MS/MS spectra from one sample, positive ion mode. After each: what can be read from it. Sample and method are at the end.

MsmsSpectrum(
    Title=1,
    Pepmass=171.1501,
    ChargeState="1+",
    ions=[(171.1495, 79, "C9H19N2O+ (precursor)"), (153.1279, 8), (144.0444, 10), (139.0391, 16), (135.1168, 9), (135.0444, 10), (126.0914, 16, "C7H12NO+ (loss of C2H7N)"), (125.0962, 31, "C8H13O+ (loss of CH6N2)"), (125.0599, 19), (125.0429, 13), (124.0394, 22), (111.0806, 8, "C7H11O+ (loss of C2H8N2)"), (111.0442, 29), (107.0856, 30, "C8H11+ (loss of CH8N2O)"), (107.0493, 17), (100.0759, 8, "C5H10NO+ (loss of C4H9N)"), (97.1013, 87, "C7H13+ (loss of C2H6N2O)"), (97.0649, 41, "C6H9O+ (loss of C3H10N2)"), (96.0162, 26), (95.0129, 60), (93.0699, 15, "C7H9+ (loss of C2H10N2O)"), (89.0711, 58, "C3H9N2O+ (loss of C6H10)"), (86.0966, 8, "C5H12N+ (loss of C4H7NO)"), (83.0857, 75, "C6H11+ (loss of C3H8N2O)"), (83.0495, 13, "C5H7O+ (loss of C4H12N2)"), (81.0701, 29, "C6H9+ (loss of C3H10N2O)"), (79.0545, 32, "C6H7+ (loss of C3H12N2O)"), (73.0288, 37), (72.0811, 9, "C4H10N+ (loss of C5H9NO)"), (72.0447, 47, "C3H6NO+ (loss of C6H13N)"), (69.0703, 46, "C5H9+ (loss of C4H10N2O)"), (69.0339, 13, "C4H5O+ (loss of C5H14N2)"), (67.0546, 21, "C5H7+ (loss of C4H12N2O)"), (57.0340, 8, "C3H5O+ (loss of C6H14N2)"), (55.0548, 100, "C4H7+ (loss of C5H12N2O)"), (55.0184, 25, "C3H3O+ (loss of C6H16N2)")]
)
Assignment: The ion is C9H19N2O+. Observed at 31 s.

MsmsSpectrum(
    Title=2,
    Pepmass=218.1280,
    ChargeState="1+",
    ions=[(218.1292, 9, "C12H16N3O+ (precursor)"), (213.9933, 3), (212.9852, 4), (194.9785, 2), (194.9440, 19), (190.9644, 2), (189.0909, 3), (187.0871, 3), (176.9730, 3), (174.0218, 6), (172.9525, 9), (159.0921, 4), (159.0802, 3), (154.9420, 2), (150.9842, 10), (145.1019, 4), (136.0761, 21, "C8H10NO+ (loss of C4H6N2)"), (131.9745, 8), (130.0654, 3), (125.0953, 2), (125.0712, 7, "C6H9N2O+ (loss of C6H7N)"), (117.0701, 2), (113.9638, 10), (105.0703, 4, "C8H9+ (loss of C4H7N3O)"), (105.0336, 21, "C7H5O+ (loss of C5H11N3)"), (100.0400, 2), (99.0919, 7, "C5H11N2+ (loss of C7H5NO)"), (97.0761, 18, "C5H9N2+ (loss of C7H7NO)"), (91.0543, 16, "C7H7+ (loss of C5H9N3O)"), (84.0448, 16, "C4H6NO+ (loss of C8H10N2)"), (81.0338, 3), (70.0655, 3), (69.0705, 3), (58.0657, 3), (56.0501, 100, "C3H6N+ (loss of C9H10N2O)"), (55.0549, 3)]
)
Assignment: Noramidopyrine, CNc1c(C)n(C)n(-c2ccccc2)c1=O or a close isomer (C12H15N3O, [M+H]+). Observed at 33 s.
Candidates for C12H15N3O [M+H]+, with the chance of each: Noramidopyrine, CNc1c(C)n(C)n(-c2ccccc2)c1=O: 0.33; none of these: 0.67

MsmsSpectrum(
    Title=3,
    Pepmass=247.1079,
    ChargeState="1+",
    ions=[(247.1082, 3, "C13H15N2O3+ (precursor)"), (229.0975, 2, "C13H13N2O2+ (loss of H2O)"), (136.0759, 26, "C8H10NO+ from *NC(=O)Cc1ccccc1"), (130.0700, 1), (130.0500, 3), (129.0659, 79, "C5H9N2O2+ from *NC1CCC(=O)NC1=O"), (102.0551, 2), (101.0711, 3, "C4H9N2O+ (loss of C9H6O2)"), (92.0576, 3), (91.0544, 100, "C7H7+ benzyl/tropylium"), (84.0446, 42, "C4H6NO+ (loss of C9H9NO2)"), (83.0606, 2, "C4H7N2+ (loss of C9H8O3)"), (56.0500, 1, "C3H6N+ (loss of C10H9NO3)")]
)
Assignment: Neutral formula C13H14N2O3 ([M+H]+); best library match Antineoplaston A10, SMILES O=C1CCC(NC(=O)Cc2ccccc2)C(=O)N1. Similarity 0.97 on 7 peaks. Observed at 33 s.

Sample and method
MS platform: Q Exactive
Run type: blank
Method: C18 positive ESI, Q Exactive
Title: Amerindians UrbanizationGradient
Tags: feces, urine, skin, urban
Accession: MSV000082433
